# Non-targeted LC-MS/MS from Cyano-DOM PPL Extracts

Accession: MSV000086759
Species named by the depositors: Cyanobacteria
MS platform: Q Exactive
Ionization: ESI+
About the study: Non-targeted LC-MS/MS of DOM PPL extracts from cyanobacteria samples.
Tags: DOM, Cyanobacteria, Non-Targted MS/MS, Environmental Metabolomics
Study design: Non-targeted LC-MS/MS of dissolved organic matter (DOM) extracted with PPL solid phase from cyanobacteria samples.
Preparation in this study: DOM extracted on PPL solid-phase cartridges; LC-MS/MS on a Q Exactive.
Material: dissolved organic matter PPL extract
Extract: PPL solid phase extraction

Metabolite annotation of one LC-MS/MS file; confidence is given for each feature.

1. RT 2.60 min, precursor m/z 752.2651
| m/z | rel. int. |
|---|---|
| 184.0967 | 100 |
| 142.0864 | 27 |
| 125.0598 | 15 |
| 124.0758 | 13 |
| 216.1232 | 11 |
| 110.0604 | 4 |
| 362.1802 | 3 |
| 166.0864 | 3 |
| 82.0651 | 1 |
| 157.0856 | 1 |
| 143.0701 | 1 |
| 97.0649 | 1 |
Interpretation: Fragments: 216.1232 C10H18NO4+, 184.0967 C9H14NO3+, 125.0598 C7H9O2+. Precursor ion composition C24H50NO25+; no structure assigned.

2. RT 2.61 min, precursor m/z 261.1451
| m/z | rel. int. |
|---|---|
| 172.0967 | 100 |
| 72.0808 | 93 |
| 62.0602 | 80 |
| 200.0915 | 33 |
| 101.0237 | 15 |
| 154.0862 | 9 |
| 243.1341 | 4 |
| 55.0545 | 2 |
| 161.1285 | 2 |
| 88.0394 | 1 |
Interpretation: Ion C11H21N2O5+, likely [M+H]+ of C11H20N2O5; structure open. Likely class: Carboxylic acids and derivatives.

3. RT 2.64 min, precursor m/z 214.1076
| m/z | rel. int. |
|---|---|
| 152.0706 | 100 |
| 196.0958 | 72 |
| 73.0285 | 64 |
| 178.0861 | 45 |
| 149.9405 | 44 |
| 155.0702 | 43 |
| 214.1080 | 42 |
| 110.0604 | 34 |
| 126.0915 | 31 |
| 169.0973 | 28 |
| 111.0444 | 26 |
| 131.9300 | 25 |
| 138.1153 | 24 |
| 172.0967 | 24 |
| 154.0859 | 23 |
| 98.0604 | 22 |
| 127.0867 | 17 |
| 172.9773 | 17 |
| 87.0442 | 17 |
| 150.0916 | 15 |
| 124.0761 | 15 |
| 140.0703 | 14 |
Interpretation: Composition C10H16NO4+; not identified further.

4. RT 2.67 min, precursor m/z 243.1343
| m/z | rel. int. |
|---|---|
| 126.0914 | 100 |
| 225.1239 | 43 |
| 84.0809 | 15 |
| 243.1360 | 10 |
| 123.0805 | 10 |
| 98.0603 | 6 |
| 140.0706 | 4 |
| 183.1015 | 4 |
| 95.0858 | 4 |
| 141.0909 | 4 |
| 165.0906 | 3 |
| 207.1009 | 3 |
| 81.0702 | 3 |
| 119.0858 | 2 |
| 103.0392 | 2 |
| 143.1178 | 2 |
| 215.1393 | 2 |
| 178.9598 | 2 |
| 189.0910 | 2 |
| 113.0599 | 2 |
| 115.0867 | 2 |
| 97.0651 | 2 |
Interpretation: Ion C11H19N2O4+, likely [M+H]+ of C11H18N2O4; structure open.
Candidates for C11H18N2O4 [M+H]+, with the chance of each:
  4-oxo-4-[3-(2-oxopyrrolidin-1-yl)propylamino]butanoic acid, O=C(O)CCC(=O)NCCCN1CCCC1=O (in silico), p=0.21
  not listed, p=0.79

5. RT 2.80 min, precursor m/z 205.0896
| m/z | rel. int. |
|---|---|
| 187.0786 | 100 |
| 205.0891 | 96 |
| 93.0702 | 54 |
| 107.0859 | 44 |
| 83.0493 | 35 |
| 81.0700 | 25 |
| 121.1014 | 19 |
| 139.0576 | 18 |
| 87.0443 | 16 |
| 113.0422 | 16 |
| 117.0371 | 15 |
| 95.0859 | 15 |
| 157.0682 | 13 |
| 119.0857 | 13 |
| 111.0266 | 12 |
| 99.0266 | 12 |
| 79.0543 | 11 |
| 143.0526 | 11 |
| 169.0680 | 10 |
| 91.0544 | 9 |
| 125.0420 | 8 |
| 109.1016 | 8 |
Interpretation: Composition C9H17O3S+; not identified further.

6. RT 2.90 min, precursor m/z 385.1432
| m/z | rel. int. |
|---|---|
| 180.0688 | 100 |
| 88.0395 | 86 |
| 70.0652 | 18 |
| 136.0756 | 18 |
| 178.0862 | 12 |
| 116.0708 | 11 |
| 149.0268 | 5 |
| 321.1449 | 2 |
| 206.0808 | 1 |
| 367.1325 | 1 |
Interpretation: Ion C17H25N2O6S+, likely [M+H]+ of C17H24N2O6S; structure open.
Candidates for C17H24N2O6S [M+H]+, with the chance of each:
  CC(=O)NC(Cc1ccc(O)cc1)C(=O)N(C)C(CC[S+](C)[O-])C(=O)O (in silico), p=0.10
  not listed, p=0.90

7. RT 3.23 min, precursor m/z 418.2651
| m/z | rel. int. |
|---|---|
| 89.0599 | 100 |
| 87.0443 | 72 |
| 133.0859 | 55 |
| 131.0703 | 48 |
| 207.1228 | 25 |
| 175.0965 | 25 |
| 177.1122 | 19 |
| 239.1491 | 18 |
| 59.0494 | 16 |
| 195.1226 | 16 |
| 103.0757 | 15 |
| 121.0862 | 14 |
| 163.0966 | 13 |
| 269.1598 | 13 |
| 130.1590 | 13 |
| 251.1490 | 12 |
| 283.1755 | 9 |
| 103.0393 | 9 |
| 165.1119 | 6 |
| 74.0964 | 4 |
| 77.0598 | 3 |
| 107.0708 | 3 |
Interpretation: Ion C17H40NO10+, likely [M+NH4]+ of C17H36O10; structure open.

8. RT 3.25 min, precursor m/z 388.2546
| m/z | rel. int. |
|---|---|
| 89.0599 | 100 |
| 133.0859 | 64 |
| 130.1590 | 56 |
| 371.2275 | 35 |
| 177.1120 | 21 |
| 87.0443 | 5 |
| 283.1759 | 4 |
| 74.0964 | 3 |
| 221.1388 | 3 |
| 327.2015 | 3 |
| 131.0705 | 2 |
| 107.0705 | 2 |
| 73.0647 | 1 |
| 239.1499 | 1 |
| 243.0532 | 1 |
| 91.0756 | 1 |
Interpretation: Composition C16H38NO9+; not identified further. Likely class: Organooxygen compounds.

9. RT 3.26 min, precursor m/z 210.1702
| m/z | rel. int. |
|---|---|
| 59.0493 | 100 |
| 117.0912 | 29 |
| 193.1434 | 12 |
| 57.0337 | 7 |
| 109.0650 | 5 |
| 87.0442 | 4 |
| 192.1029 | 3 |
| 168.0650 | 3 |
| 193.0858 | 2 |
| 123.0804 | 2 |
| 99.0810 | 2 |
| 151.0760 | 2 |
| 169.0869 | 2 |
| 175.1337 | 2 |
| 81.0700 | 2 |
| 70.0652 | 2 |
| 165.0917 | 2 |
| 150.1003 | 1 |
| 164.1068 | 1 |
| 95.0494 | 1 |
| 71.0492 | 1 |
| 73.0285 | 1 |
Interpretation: Ion C9H24NO4+, likely [M+NH4]+ of C9H20O4; structure open.
Candidates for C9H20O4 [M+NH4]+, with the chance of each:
  1-[2-(2-hydroxypropoxy)propoxy]propan-2-ol, CC(O)COCC(C)OCC(C)O, p=0.14
  3-[3-(3-hydroxypropoxy)propoxy]propan-1-ol, OCCCOCCCOCCCO, p=0.12
  2-[2-(2-hydroxypropoxy)propoxy]propan-1-ol, CC(O)COC(C)COC(C)CO, p=0.07
  not listed, p=0.67

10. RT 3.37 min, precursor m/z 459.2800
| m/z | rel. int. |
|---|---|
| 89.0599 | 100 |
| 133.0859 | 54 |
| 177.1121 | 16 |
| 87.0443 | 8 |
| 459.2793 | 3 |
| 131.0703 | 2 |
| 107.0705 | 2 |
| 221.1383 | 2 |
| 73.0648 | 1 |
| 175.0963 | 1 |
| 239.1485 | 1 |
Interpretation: [M+H]+ of C20H42O11: decaethylene glycol, OCCOCCOCCOCCOCCOCCOCCOCCOCCOCCO. Likely class: Organooxygen compounds.
Candidates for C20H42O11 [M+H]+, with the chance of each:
  decaethylene glycol, OCCOCCOCCOCCOCCOCCOCCOCCOCCOCCO, p=0.92
  not listed, p=0.08

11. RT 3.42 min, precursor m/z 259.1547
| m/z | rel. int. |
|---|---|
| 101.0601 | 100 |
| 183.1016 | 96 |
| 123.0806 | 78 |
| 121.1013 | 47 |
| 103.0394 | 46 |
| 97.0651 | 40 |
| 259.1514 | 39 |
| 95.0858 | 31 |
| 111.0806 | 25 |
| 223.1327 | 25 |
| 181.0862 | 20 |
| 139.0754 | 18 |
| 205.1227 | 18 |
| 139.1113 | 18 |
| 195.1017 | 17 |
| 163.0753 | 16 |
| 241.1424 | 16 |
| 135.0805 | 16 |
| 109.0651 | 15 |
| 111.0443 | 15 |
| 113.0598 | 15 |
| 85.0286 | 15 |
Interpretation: Fragment formulas: 183.1016 C10H15O3+, 101.0601 C5H9O2+. Ion formula probably C13H23O5+.

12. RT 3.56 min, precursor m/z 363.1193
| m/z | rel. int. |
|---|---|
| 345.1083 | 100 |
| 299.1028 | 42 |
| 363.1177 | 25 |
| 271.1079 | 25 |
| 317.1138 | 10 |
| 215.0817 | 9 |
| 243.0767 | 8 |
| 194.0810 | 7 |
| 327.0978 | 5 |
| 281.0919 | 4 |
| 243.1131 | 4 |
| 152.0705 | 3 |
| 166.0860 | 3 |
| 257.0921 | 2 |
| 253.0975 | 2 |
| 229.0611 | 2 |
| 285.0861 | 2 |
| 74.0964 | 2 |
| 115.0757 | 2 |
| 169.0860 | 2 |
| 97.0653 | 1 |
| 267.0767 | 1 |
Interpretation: Ion C17H19N2O7+, likely [M+H]+ of C17H18N2O7; structure open.

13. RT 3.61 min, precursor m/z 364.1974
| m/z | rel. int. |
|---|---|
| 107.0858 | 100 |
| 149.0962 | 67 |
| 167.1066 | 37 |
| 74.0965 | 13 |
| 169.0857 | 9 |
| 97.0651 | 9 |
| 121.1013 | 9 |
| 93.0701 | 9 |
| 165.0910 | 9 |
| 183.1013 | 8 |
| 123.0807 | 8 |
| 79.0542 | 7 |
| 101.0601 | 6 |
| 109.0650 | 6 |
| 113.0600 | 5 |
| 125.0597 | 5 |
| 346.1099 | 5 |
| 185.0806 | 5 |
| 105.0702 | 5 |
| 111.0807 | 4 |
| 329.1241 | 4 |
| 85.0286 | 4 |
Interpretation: Peaks explained: 149.0962 C10H13O+, 107.0858 C8H11+. Composition C16H30NO8+; not identified further.

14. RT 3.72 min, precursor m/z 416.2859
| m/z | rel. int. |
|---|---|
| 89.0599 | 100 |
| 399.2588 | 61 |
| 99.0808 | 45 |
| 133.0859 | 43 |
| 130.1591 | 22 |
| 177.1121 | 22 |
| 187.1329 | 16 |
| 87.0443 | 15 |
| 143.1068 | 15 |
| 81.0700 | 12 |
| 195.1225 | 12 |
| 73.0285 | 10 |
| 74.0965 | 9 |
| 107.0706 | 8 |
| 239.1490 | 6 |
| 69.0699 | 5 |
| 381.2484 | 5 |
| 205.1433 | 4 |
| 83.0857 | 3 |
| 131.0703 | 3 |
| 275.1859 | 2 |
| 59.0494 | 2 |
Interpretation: Main product ions: 399.2588 C18H39O9+, 89.0599 C4H9O2+. Composition C18H42NO9+; not identified further. Likely class: Organooxygen compounds.

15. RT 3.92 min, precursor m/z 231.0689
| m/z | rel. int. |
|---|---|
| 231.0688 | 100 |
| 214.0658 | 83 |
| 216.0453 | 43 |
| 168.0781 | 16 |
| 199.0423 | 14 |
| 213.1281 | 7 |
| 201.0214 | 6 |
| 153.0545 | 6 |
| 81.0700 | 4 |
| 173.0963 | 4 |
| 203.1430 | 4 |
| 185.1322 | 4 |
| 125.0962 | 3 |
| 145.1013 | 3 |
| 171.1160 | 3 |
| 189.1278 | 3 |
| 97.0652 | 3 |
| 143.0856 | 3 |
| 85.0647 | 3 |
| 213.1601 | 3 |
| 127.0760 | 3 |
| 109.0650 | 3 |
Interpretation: Peaks explained: 201.0214 C8H9O4S+, 199.0423 C9H11O3S+. Ion C10H15O4S+, likely [M+H]+ of C10H14O4S; structure open.
Candidates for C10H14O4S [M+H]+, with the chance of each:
  1,2,3-trimethoxy-5-methylsulfinylbenzene, COc1cc(S(C)=O)cc(OC)c1OC, p=0.05
  COc1cc(OC)c([S+](C)[O-])cc1OC (in silico), p=0.05
  COc1cc([S+](C)[O-])c(C)c(O)c1OC (in silico), p=0.03
  not listed, p=0.87

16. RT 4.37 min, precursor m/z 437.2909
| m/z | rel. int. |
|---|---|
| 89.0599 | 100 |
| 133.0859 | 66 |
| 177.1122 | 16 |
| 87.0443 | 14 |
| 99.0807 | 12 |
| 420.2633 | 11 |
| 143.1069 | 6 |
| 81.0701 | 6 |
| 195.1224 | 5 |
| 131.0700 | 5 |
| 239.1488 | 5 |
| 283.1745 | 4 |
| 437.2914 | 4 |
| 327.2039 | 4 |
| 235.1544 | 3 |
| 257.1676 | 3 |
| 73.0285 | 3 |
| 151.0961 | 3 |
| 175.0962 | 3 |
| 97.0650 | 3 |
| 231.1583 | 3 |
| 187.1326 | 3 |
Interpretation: Fragments: 195.1224 C8H19O5+, 143.1069 C8H15O2+, 131.0700 C6H11O3+, 99.0807 C6H11O+, 87.0443 C4H7O2+, 81.0701 C6H9+. Level 4: C25H41O6+.

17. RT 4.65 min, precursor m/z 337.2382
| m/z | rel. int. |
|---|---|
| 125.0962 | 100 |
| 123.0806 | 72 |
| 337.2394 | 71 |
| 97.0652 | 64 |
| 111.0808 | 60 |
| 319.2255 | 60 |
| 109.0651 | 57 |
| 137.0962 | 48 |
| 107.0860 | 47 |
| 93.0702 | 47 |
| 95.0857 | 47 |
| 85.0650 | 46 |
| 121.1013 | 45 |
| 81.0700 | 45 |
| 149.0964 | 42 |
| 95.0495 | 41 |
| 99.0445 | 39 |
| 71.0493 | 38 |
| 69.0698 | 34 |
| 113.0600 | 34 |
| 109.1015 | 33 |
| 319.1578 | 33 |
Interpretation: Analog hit: FA 18:4;O | [M+H]+ | delta +44.0262 | +C2H4O. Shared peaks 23, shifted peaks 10. That gives C20H32O4 ([M+H]+). Treat the relationship as a lead only.

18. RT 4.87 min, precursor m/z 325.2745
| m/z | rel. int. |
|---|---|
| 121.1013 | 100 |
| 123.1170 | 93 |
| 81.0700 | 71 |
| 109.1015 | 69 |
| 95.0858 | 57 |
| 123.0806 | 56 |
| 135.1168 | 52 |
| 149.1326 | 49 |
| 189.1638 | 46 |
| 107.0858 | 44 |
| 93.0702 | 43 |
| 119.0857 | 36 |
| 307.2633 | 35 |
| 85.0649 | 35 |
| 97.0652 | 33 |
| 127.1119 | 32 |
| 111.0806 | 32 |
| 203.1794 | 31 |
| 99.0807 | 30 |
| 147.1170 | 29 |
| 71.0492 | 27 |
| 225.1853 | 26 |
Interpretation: Main product ions: 123.1170 C9H15+, 123.0806 C8H11O+, 121.1013 C9H13+, 109.1015 C8H13+, 95.0858 C7H11+, 81.0700 C6H9+. Composition C20H37O3+; not identified further.

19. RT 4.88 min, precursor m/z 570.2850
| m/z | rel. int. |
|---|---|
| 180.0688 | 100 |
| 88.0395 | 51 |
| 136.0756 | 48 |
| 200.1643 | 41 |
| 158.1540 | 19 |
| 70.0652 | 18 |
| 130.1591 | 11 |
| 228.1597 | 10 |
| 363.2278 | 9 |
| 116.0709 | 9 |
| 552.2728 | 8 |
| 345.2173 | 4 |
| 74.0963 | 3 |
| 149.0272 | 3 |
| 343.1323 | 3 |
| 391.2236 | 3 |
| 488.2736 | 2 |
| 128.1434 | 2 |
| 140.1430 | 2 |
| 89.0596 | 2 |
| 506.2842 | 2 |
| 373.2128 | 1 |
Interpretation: Ion C27H44N3O8S+, likely [M+H]+ of C27H43N3O8S; structure open. Likely class: Peptidomimetics.

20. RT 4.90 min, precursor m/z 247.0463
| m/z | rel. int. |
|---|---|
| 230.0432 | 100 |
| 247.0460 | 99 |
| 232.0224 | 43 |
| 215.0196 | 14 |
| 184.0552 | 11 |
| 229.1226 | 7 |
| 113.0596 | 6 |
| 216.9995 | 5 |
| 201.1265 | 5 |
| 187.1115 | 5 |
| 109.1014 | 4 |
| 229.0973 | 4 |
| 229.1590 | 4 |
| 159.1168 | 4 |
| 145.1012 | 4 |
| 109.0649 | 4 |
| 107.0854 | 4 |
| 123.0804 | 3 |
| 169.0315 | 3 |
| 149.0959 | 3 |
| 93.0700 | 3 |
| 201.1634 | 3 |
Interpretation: Ion C10H15O3S2+, likely [M+H]+ of C10H14O3S2; structure open.

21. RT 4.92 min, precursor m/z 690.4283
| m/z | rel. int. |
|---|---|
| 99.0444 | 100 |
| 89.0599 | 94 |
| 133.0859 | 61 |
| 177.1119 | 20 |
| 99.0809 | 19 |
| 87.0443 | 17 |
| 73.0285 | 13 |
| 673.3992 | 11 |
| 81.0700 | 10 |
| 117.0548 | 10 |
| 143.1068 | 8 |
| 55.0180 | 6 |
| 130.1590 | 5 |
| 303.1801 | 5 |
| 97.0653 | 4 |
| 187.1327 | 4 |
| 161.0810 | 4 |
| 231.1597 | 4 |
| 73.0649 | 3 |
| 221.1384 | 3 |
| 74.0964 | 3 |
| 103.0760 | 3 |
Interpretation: Assigned ions: 177.1119 C8H17O4+, 133.0859 C6H13O3+, 99.0809 C6H11O+, 99.0444 C5H7O2+, 89.0599 C4H9O2+, 87.0443 C4H7O2+. Ion C31H64NO15+, likely [M+NH4]+ of C31H60O15; structure open. Likely class: Organooxygen compounds.
Candidates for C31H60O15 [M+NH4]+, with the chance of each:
  C#CCOCCOCCOCCOCCOCCOCCOCCOCCOCCOCCOCCOCCOCCOCCO, p=0.19
  C=CC(=O)OCCOCCOCCOCCOCCOCCOCCOCCOCCOCCOCCOCCOCCOCC, p=0.06
  not listed, p=0.75

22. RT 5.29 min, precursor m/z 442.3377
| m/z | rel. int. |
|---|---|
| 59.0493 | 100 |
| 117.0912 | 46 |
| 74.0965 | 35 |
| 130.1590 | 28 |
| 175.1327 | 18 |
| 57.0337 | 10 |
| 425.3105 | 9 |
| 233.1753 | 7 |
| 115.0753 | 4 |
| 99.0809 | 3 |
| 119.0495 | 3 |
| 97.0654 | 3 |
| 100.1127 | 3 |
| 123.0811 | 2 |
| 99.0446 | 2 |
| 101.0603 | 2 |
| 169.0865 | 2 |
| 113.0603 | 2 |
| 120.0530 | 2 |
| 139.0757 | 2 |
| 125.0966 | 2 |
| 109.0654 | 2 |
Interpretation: Composition C21H48NO8+; not identified further. Likely class: Organooxygen compounds.

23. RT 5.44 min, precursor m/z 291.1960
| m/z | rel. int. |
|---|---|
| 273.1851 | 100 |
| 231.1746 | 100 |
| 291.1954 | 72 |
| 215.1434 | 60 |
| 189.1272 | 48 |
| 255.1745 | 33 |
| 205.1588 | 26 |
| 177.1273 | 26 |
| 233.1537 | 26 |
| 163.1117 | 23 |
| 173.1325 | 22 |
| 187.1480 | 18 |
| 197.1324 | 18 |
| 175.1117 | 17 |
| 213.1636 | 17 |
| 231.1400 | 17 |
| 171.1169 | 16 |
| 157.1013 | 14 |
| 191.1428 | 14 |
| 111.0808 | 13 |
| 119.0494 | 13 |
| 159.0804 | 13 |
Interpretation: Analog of androstanedione (CC12CCC3C(CCC4CC(=O)CCC43C)C1CCC2=O); mass difference +1.9793, +O -CH2. (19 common, 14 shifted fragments) So [M+H]+ of C18H26O3. The formula is firmer than the structure.

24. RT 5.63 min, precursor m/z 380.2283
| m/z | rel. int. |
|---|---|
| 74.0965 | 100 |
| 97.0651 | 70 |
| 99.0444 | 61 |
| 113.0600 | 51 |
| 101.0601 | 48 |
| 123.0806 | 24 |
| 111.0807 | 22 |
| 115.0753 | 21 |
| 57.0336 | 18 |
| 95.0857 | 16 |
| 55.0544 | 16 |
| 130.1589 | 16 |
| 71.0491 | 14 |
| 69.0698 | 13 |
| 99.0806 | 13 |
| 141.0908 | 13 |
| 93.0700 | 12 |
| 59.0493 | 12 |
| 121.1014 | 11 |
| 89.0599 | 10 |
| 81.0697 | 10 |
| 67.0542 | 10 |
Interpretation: Composition C17H34NO8+; not identified further.

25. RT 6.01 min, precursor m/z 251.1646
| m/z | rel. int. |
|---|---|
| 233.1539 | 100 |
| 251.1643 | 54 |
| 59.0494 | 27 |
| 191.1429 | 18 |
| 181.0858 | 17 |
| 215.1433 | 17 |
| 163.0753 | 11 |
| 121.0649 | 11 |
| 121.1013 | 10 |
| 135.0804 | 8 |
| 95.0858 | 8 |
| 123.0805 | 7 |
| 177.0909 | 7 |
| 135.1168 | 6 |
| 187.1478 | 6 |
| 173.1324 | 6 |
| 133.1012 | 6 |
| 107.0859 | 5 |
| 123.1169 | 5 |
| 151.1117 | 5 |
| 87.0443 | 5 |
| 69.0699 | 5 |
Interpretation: Peaks explained: 233.1539 C15H21O2+, 59.0494 C3H7O+. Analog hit: 2-(7-hydroxy-6-methyloctyl)-2H-furan-5-one | CC(O)C(C)CCCCCC1C=CC(=O)O1 | [M+H-H2O]+ | delta +42.0106 | +C2H2O. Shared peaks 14, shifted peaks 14. Ion formula C15H23O3+. The scaffold is a hypothesis.
